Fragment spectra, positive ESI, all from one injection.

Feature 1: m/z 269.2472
55.0547 : 34 (C4H7+) / 57.0703 : 28 (C4H9+) / 59.0497 : 5 (C3H7O+) / 67.0546 : 44 (C5H7+) / 69.0338 : 12 (C4H5O+) / 69.0702 : 48 (C5H9+) / 71.0858 : 21 (C5H11+) / 73.0705 : 4 / 79.0543 : 30 (C6H7+) / 81.0701 : 68 (C6H9+) / 83.0494 : 11 (C5H7O+) / 83.0856 : 40 (C6H11+) / 85.1013 : 10 (C6H13+) / 87.0441 : 100 (C4H7O2+) / 93.0699 : 49 (C7H9+) / 95.0855 : 71 (C7H11+) / 97.0646 : 17 (C6H9O+) / 97.1011 : 33 (C7H13+) / 101.0596 : 17 (C5H9O2+) / 107.0856 : 33 (C8H11+) / 109.1012 : 43 (C8H13+) / 111.1163 : 9 (C8H15+) / 116.9859 : 6 / 121.1011 : 59 (C9H13+) / 123.1165 : 13 (C9H15+) / 125.1322 : 5 (C9H17+) / 135.1165 : 48 (C10H15+) / 137.1329 : 6 (C10H17+) / 149.1324 : 20 / 185.1043 : 5 / 191.1811 : 5 / 233.2259 : 16 (C17H29+ (loss of 2 H2O)) / 251.2361 : 13 (C17H31O+ (loss of H2O)) / 269.2476 : 61 (precursor)
ID: Composition C17H33O2+; not identified further. (p = 1.00). Retention time: 835 s.

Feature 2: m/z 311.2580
55.0547 : 17 (C4H7+) / 67.0546 : 61 (C5H7+) / 69.0337 : 6 (C4H5O+) / 69.0702 : 27 (C5H9+) / 79.0543 : 17 (C6H7+) / 81.0700 : 85 (C6H9+) / 83.0856 : 21 (C6H11+) / 93.0697 : 27 (C7H9+) / 95.0854 : 100 (C7H11+) / 97.0649 : 8 (C6H9O+) / 97.1011 : 14 (C7H13+) / 107.0853 : 20 (C8H11+) / 109.1011 : 36 (C8H13+) / 121.1010 : 42 (C9H13+) / 123.1171 : 12 (C9H15+) / 135.1169 : 26 (C10H15+) / 137.1323 : 7 (C10H17+) / 149.1320 : 13 (C11H17+) / 151.1474 : 6 (C11H19+) / 154.8537 : 5 / 163.1479 : 6 (C12H19+) / 233.2272 : 11 (C17H29+ (loss of C2H6O3)) / 245.2851 : 5 / 251.2360 : 11 (C17H31O+ (loss of C2H4O2)) / 311.2553 : 10 (precursor)
ID: Composition C19H35O3+; not identified further. Likely class: Fatty Acyls. (p = 1.00). Retention time: 845 s.

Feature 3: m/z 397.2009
91.0542 : 12 (C7H7+ benzyl/tropylium) / 107.0497 : 2 (C7H7O+ hydroxybenzyl) / 119.0854 : 3 (C9H11+) / 145.0644 : 2 / 147.0804 : 51 (C10H11O+) / 161.0596 : 2 (C10H9O2+ (piece *C(=O)C=Cc1ccc(OC)cc1)) / 165.0544 : 2 (C9H9O3+) / 195.0646 : 10 (C10H11O4+) / 263.1010 : 2 / 263.1280 : 39 (C15H19O4+ (piece *C(=O)c1c(OC)cc(OC)c(CC=C(C)C)c1OC)) / 285.0382 : 2 / 309.1118 : 7 (C19H17O4+ (loss of C5H12O)) / 341.1031 : 4 / 341.1381 : 100 (C20H21O5+ (piece *Cc1c(OC)cc(OC)c(C(=O)C=Cc2ccc(OC)cc2)c1OC)) / 346.1419 : 2 / 397.2015 : 6 (precursor)
ID: Level 2: 3-(4-methoxyphenyl)-1-[2,4,6-trimethoxy-3-(3-methylbut-2-enyl)phenyl]prop-2-en-1-one | C24H28O5 | [M+H]+ | COc1ccc(C=CC(=O)c2c(OC)cc(OC)c(CC=C(C)C)c2OC)cc1 Regioisomers cannot be ruled out by MS2. Belongs to Linear 1,3-diarylpropanoids. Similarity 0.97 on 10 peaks. Retention time: 846 s.

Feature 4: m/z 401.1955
137.0599 : 2 / 181.0855 : 2 / 218.0927 : 2 / 219.1006 : 3 / 227.0709 : 3 (C14H11O3+) / 233.1167 : 3 / 235.1329 : 2 / 242.0930 : 10 / 256.1106 : 2 / 257.0809 : 3 (C15H13O4+) / 258.0884 : 7 / 269.0808 : 4 (C16H13O4+) / 270.0882 : 15 (C16H14O4+•) / 271.0582 : 2 / 271.0960 : 3 (C16H15O4+) / 273.1130 : 13 / 285.0774 : 11 / 286.0831 : 4 / 287.1263 : 2 / 298.1215 : 2 / 299.0919 : 8 (C17H15O5+) / 300.0990 : 100 (C17H16O5+•) / 301.0737 : 2 / 301.1067 : 34 (C17H17O5+) / 301.1407 : 3 / 315.1226 : 4 (C18H19O5+ (loss of C5H10O)) / 316.0950 : 7 / 325.1458 : 2 / 329.1016 : 3 (C18H17O6+ (loss of C5H12)) / 331.1174 : 31 (C18H19O6+ (loss of C5H10)) / 340.1666 : 7 / 343.1858 : 2 / 370.1783 : 12 (C22H26O5+•) / 371.1837 : 9 / 386.1723 : 20 (C22H26O6+•) / 401.1958 : 75 (precursor)
ID: C23H28O6, seen as [M+H]+. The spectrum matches Schisandrin B, COc1cc2c(c(OC)c1OC)-c1c(cc3c(c1OC)OCO3)CC(C)C(C)C2 (MSI level 2). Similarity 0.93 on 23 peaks. Retention time: 851 s.

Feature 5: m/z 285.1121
51.9296 : 3 / 51.9321 : 3 / 95.0489 : 4 (C6H7O+) / 105.0335 : 51 (C7H5O+) / 165.0182 : 16 (C8H5O4+) / 183.0288 : 17 / 207.0652 : 100 (C11H11O4+ (loss of C6H6)) / 243.0654 : 15 (C14H11O4+ (loss of C3H6)) / 285.1122 : 81 (precursor)
ID: C17H17O4+; most likely C17H16O4 as [M+H]+. No structure assigned. Likely class: Benzene and substituted derivatives. (p = 0.98). Retention time: 865 s.

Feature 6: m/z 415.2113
102.9744 : 2 / 115.1282 : 2 / 119.0853 : 15 (C9H11+) / 121.1007 : 3 (C9H13+) / 126.9534 : 2 / 131.1596 : 2 / 148.1757 : 2 / 180.1741 : 2 / 191.1424 : 2 (C13H19O+) / 247.0967 : 3 (C14H15O4+) / 301.1076 : 6 (C17H17O5+) / 327.1575 : 4 / 329.1380 : 8 (C19H21O5+ (loss of C5H10O)) / 339.1218 : 3 / 355.1541 : 3 (C21H23O5+ (loss of C3H8O)) / 357.1328 : 3 (C20H21O6+ (loss of C4H10)) / 369.2070 : 4 / 373.1642 : 5 (C21H25O6+ (loss of C3H6)) / 387.2166 : 7 (C23H31O5+ (loss of CO)) / 397.2010 : 22 (C24H29O5+ (loss of H2O)) / 415.2114 : 100 (precursor)
ID: Composition C24H31O6+; not identified further. Likely class: Benzopyrans. (p = 1.00). Retention time: 875 s.

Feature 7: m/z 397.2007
91.0541 : 11 (C7H7+ benzyl/tropylium) / 119.0853 : 5 (C9H11+) / 147.0804 : 45 (C10H11O+) / 161.0593 : 3 (C10H9O2+ (piece *C(=O)C=Cc1ccc(OC)cc1)) / 165.0544 : 2 (C9H9O3+) / 195.0647 : 6 (C10H11O4+) / 236.7468 : 2 / 238.2901 : 2 / 263.1276 : 43 (C15H19O4+ (piece *C(=O)c1c(OC)cc(OC)c(CC=C(C)C)c1OC)) / 309.1121 : 7 (C19H17O4+ (loss of C5H12O)) / 341.1381 : 100 (C20H21O5+ (piece *Cc1c(OC)cc(OC)c(C(=O)C=Cc2ccc(OC)cc2)c1OC)) / 381.4331 : 2 / 397.2004 : 7 (precursor)
ID: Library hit: 3-(4-methoxyphenyl)-1-[2,4,6-trimethoxy-3-(3-methylbut-2-enyl)phenyl]prop-2-en-1-one; C24H28O5; [M+H]+; COc1ccc(C=CC(=O)c2c(OC)cc(OC)c(CC=C(C)C)c2OC)cc1. No standard was run, so an isomer is possible. Compound class: Phenylpropanoids and polyketides / Linear 1,3-diarylpropanoids. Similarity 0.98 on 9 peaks. May be an in-source fragment of scan 6. Retention time: 875 s.

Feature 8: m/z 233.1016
71.0494 : 100 (C4H7O+) / 97.0284 : 48 (C5H5O2+) / 127.0384 : 8 (C6H7O3+) / 139.0751 : 46 (C8H11O2+ (loss of C2H6O4)) / 143.9884 : 6 / 152.8392 : 5 / 163.8032 : 5 / 167.0700 : 47 (C9H11O3+ (loss of CH6O3))
ID: Formula only (level 4): ion C10H17O6+; adduct uncertain. Retention time: 877 s.

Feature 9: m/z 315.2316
67.0545 : 2 / 69.0702 : 4 (C5H9+) / 71.0858 : 3 (C5H11+) / 79.0542 : 2 (C6H7+) / 81.0700 : 16 (C6H9+) / 91.0541 : 1 / 93.0699 : 26 (C7H9+) / 97.1009 : 1 / 107.0855 : 10 (C8H11+) / 109.1012 : 8 (C8H13+) / 111.0441 : 3 (C6H7O2+) / 119.0853 : 1 / 123.0440 : 11 (C7H7O2+) / 123.1168 : 6 (C9H15+) / 135.1167 : 28 (C10H15+) / 137.0593 : 2 / 151.0749 : 2 / 165.0912 : 3 (C10H13O2+) / 177.1272 : 2 / 181.1222 : 9 (C11H17O2+) / 189.0905 : 2 / 193.1222 : 55 (C12H17O2+) / 207.1378 : 6 (C13H19O2+) / 217.1221 : 4 (C14H17O2+ (loss of C7H14)) / 219.1375 : 2 / 221.1537 : 9 (C14H21O2+ (loss of C7H10)) / 227.1431 : 1 / 231.1382 : 7 (C15H19O2+ (loss of C6H12)) / 233.1537 : 12 (C15H21O2+ (loss of C6H10)) / 235.1690 : 10 (C15H23O2+ (loss of C6H8)) / 245.1541 : 3 (C16H21O2+ (loss of C5H10)) / 247.1688 : 3 (C16H23O2+ (loss of C5H8)) / 259.1692 : 21 (C17H23O2+ (loss of C4H8)) / 273.1847 : 2 (C18H25O2+ (loss of C3H6)) / 297.2214 : 2 / 315.2314 : 100 (precursor)
ID: C21H31O2+; most likely C21H30O2 as [M+H]+. No structure assigned. (p = 0.94). Retention time: 881 s.
Chance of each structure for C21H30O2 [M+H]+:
delta9-Tetrahydrocannabinol, CCCCCc1cc(O)c2c(c1)OC(C)(C)C1CCC(C)=CC21: 0.21
Cannabidiol, C=C(C)C1CCC(C)=CC1c1c(O)cc(CCCCC)cc1O: 0.19
Isotetrahydrocannabinol, C=C(C)C1CCC2(C)CC1c1c(O)cc(CCCCC)cc1O2: 0.04
C=C(C)C1CCC=C(C)C1c1c(O)cc(CCCCC)cc1O: 0.04
CC=CC1CCC(C)=CC1c1c(O)cc(CCCCC)cc1O: 0.04
something else: 0.48

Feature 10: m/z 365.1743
69.0701 : 4 / 81.0700 : 8 (C6H9+) / 93.0699 : 5 (C7H9+) / 97.1010 : 3 / 105.0335 : 17 (C7H5O+ benzoyl) / 107.0852 : 6 (C8H11+) / 109.1012 : 8 (C8H13+) / 123.1166 : 5 / 124.9443 : 3 / 130.9370 : 2 / 132.0948 : 2 / 135.1165 : 10 (C10H15+) / 165.0180 : 23 (C8H5O4+) / 179.0343 : 5 / 183.0290 : 21 / 191.0338 : 3 / 203.0332 : 3 / 205.0496 : 14 (C11H9O4+) / 207.0640 : 3 / 231.0649 : 17 (C13H11O4+) / 243.0422 : 4 / 243.0653 : 56 (C14H11O4+) / 245.0815 : 3 / 255.0667 : 3 / 257.0806 : 11 (C15H13O4+) / 267.0651 : 8 (C16H11O4+ (loss of C7H14)) / 269.0820 : 6 / 271.0951 : 3 / 281.0812 : 3 (C17H13O4+ (loss of C6H12)) / 281.7526 : 3 / 283.0960 : 31 (C17H15O4+ (loss of C6H10)) / 285.1120 : 9 (C17H17O4+ (loss of C6H8)) / 287.1275 : 8 (C17H19O4+ (piece *C(=O)c1c(O)cc2c(c1O)C1C3C(CCC3(C)O2)C1(C)C)) / 295.0966 : 4 / 309.1122 : 45 (C19H17O4+ (loss of C4H8)) / 365.1745 : 100 (precursor)
ID: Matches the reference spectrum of Clusiacyclol A. Formula C23H24O4, ion [M+H]+, structure CC12CCC3C1C(c1c(cc(O)c(C(=O)c4ccccc4)c1O)O2)C3(C)C. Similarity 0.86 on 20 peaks. Retention time: 881 s.

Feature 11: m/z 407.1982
81.0699 : 2 / 93.0700 : 2 / 95.0855 : 6 (C7H11+) / 107.0855 : 5 (C8H11+) / 109.1011 : 6 (C8H13+) / 111.0804 : 2 / 121.1011 : 11 (C9H13+) / 123.1165 : 3 (C9H15+) / 135.1166 : 10 (C10H15+) / 139.1115 : 3 / 149.1324 : 4 (C11H17+) / 163.1479 : 2 (C12H19+) / 171.0205 : 14 (C8H8ClO2+) / 177.1636 : 14 (C13H21+) / 189.1633 : 2 / 191.1790 : 2 (C14H23+) / 199.0154 : 100 (C9H8ClO3+ (piece *Cc1c(O)c(Cl)c(C)c(C=O)c1O)) / 211.0514 : 3 (C11H12ClO2+) / 213.0312 : 5 (C10H10ClO3+) / 221.1902 : 3 (C15H25O+ (piece *CC=C(C)CCC1(C)C(C)CCC(=O)C1C)) / 225.0314 : 1 / 227.0462 : 1 / 239.0468 : 5 (C12H12ClO3+ (piece *C(C)=CCc1c(O)c(Cl)c(C)c(C=O)c1O)) / 241.0630 : 1 (C12H14ClO3+ (piece *C(C)=CCc1c(O)c(Cl)c(C)c(C=O)c1O)) / 265.0619 : 3 (C14H14ClO3+) / 267.0782 : 2 / 293.0925 : 1 / 319.1109 : 2 / 361.1927 : 4 (C22H30ClO2+ (loss of CH2O2)) / 379.2033 : 4 / 389.1874 : 13 (C23H30ClO3+ (loss of H2O)) / 407.1979 : 6 (precursor)
ID: Ilicicolin C, C23H31ClO4, [M+H]+, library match (level 2). SMILES CC(=CCc1c(O)c(Cl)c(C)c(C=O)c1O)CCC1(C)C(C)CCC(=O)C1C. Belongs to Organooxygen compounds. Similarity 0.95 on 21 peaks. Retention time: 887 s.

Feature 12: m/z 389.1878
64.9776 : 2 / 95.0855 : 6 (C7H11+) / 107.0855 : 7 (C8H11+) / 109.1014 : 4 (C8H13+) / 121.1013 : 15 (C9H13+) / 135.1165 : 9 (C10H15+) / 149.1327 : 4 (C11H17+) / 163.1478 : 3 / 177.1638 : 19 (C13H21+) / 189.1629 : 3 / 191.1802 : 3 / 196.9993 : 3 / 199.0154 : 100 (C9H8ClO3+) / 203.1792 : 2 / 213.0312 : 5 (C10H10ClO3+) / 239.0466 : 4 (C12H12ClO3+) / 259.1068 : 2 / 267.0775 : 3 / 319.1118 : 3 / 344.7835 : 2 / 389.1876 : 10 (precursor)
ID: Composition C23H30ClO3+; not identified further. Likely class: Prenol lipids. (p = 0.98). Retention time: 887 s.

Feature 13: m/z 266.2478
69.0702 : 8 (C5H9+) / 83.0856 : 1 / 84.0809 : 2 (C5H10N+) / 86.0965 : 23 (C5H12N+) / 97.1014 : 1 / 112.0756 : 24 (C6H10NO+) / 140.1068 : 1 / 154.1224 : 4 (C9H16NO+) / 163.1480 : 1 / 168.1384 : 2 (C10H18NO+ (loss of C7H14)) / 182.1538 : 2 (C11H20NO+ (loss of C6H12)) / 196.1698 : 1 / 216.1595 : 1 / 266.2478 : 100 (precursor)
ID: Composition C17H32NO+; not identified further. Likely class: Piperidines. (p = 0.99). Retention time: 888 s.

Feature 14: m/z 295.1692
90.9766 : 9 / 91.0542 : 26 (C7H7+) / 95.0413 : 2 / 105.0694 : 4 / 109.0284 : 3 / 123.0439 : 3 / 129.0702 : 4 / 131.0856 : 5 (C10H11+) / 158.9641 : 3 / 191.1062 : 2 / 193.1002 : 3 / 211.1119 : 2 / 221.0983 : 3 / 227.1062 : 6 (C15H15O2+ (loss of C5H8)) / 239.1065 : 100 (C16H15O2+ (loss of C4H8)) / 247.9789 : 2 / 295.1693 : 34 (precursor)
ID: Composition C20H23O2+; not identified further. (p = 0.99). Retention time: 899 s.

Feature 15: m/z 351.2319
69.0702 : 83 (C5H9+ (piece *CC=C(C)C)) / 71.0857 : 1 / 90.9765 : 1 / 91.0541 : 42 (C7H7+ benzyl/tropylium) / 105.0698 : 5 (C8H9+ (piece *CCc1ccccc1)) / 109.0281 : 1 / 117.0703 : 2 / 123.0437 : 3 / 131.0850 : 3 / 135.0439 : 2 / 161.0594 : 2 / 185.0958 : 2 / 191.1062 : 4 (C12H15O2+) / 193.1005 : 1 / 203.1071 : 1 / 211.1119 : 2 (C15H15O+) / 221.0962 : 2 (C16H13O+) / 225.0910 : 2 (C15H13O2+) / 227.1065 : 61 (C15H15O2+) / 239.1065 : 37 (C16H15O2+) / 277.1586 : 1 (C20H21O+ (loss of C4H10O)) / 281.1530 : 4 (C19H21O2+ (loss of C5H10)) / 283.1374 : 1 / 283.1691 : 37 (C19H23O2+ (loss of C5H8)) / 295.1690 : 100 (C20H23O2+ (loss of C4H8)) / 351.2316 : 36 (precursor)
ID: Level 2: 2,4-bis(3-methylbut-2-enyl)-5-(2-phenylethyl)benzene-1,3-diol | C24H30O2 | [M+H]+ | CC(C)=CCc1c(O)cc(CCc2ccccc2)c(CC=C(C)C)c1O. (Phenylpropanoids and polyketides > Stilbenes). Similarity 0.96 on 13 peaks. Retention time: 899 s.

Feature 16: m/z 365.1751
53.0389 : 2 (C4H5+) / 73.9531 : 2 / 79.0539 : 3 (C6H7+) / 81.0700 : 78 (C6H9+) / 99.0499 : 2 / 105.0335 : 33 (C7H5O+) / 136.1262 : 2 / 152.8280 : 2 / 165.0183 : 6 (C8H5O4+) / 167.1997 : 3 / 179.0330 : 11 (C9H7O4+) / 183.0290 : 5 / 197.0423 : 2 / 207.0653 : 57 (C11H11O4+) / 209.1881 : 2 / 243.0645 : 8 / 257.0810 : 11 (C15H13O4+) / 283.0974 : 3 / 285.0810 : 5 / 285.1122 : 70 (C17H17O4+ (loss of C6H8)) / 365.1747 : 100 (precursor)
ID: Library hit: Clusiacyclol A; C23H24O4; [M+H]+; CC12CCC3C1C(c1c(cc(O)c(C(=O)c4ccccc4)c1O)O2)C3(C)C. The spectrum does not separate it from Clusiacitran A (CC12CCC3C(C1)c1c(cc(O)c(C(=O)c4ccccc4)c1OC3(C)C)O2). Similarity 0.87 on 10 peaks. Retention time: 906 s.

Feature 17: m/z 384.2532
57.0703 : 10 (C4H9+) / 67.0545 : 5 (C5H7+) / 74.0966 : 3 (C4H12N+) / 79.0543 : 3 / 81.0336 : 2 / 81.0700 : 4 (C6H9+) / 86.0965 : 30 (C5H12N+) / 91.0543 : 3 (C7H7+) / 93.0699 : 2 / 95.0854 : 2 (C7H11+) / 103.0540 : 2 / 107.0491 : 3 (C7H7O+) / 109.1011 : 2 (C8H13+) / 121.1011 : 2 / 123.0439 : 6 (C7H7O2+) / 128.1067 : 3 (C7H14NO+) / 131.0490 : 12 (C9H7O+) / 135.0439 : 100 (C8H7O2+) / 135.1166 : 2 / 145.0648 : 2 / 149.0596 : 5 (C9H9O2+) / 157.0647 : 3 / 159.0441 : 2 / 161.0596 : 13 (C10H9O2+) / 161.1324 : 2 / 163.0752 : 2 (C10H11O2+) / 171.0803 : 2 / 173.0596 : 5 (C11H9O2+) / 175.0753 : 6 (C11H11O2+) / 185.0595 : 2 (C12H9O2+) / 187.0751 : 8 (C12H11O2+) / 189.0909 : 2 (C12H13O2+) / 201.0912 : 3 (C13H13O2+) / 283.1689 : 13 (C19H23O2+) / 311.1638 : 3 (C20H23O3+ (loss of C4H11N)) / 384.2530 : 33 (precursor)
ID: C24H33NO3, seen as [M+H]+. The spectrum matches guineensine, CC(C)CNC(=O)C=CC=CCCCCCCC=Cc1ccc2c(c1)OCO2 (MSI level 2). The spectrum does not place double bonds or branches. (Organoheterocyclic compounds / Benzodioxoles). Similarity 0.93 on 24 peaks. Retention time: 920 s.

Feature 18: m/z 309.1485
69.0701 : 3 / 103.0541 : 3 / 107.0490 : 2 / 131.0490 : 22 (C9H7O+) / 137.0232 : 30 (C7H5O3+) / 155.0858 : 1 / 163.0388 : 4 (C9H7O3+) / 167.0856 : 2 / 171.0807 : 2 / 195.0801 : 7 (C14H11O+) / 223.0752 : 4 / 226.0620 : 6 / 241.0858 : 100 (C15H13O3+ (loss of C5H8)) / 245.7271 : 1
ID: Composition C20H21O3+; not identified further. (p = 1.00). Retention time: 936 s.

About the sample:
Instrument: Q Exactive
Sample: method: ddMS2 without in-source fragmentation; material: NIH natural products library pooled plates 8, 10, 18, 20, 28; run type: standard
Dataset: IIN - Benchmarking dataset - NIH Natural Products - Dilutions and in-source fragmentation experiments
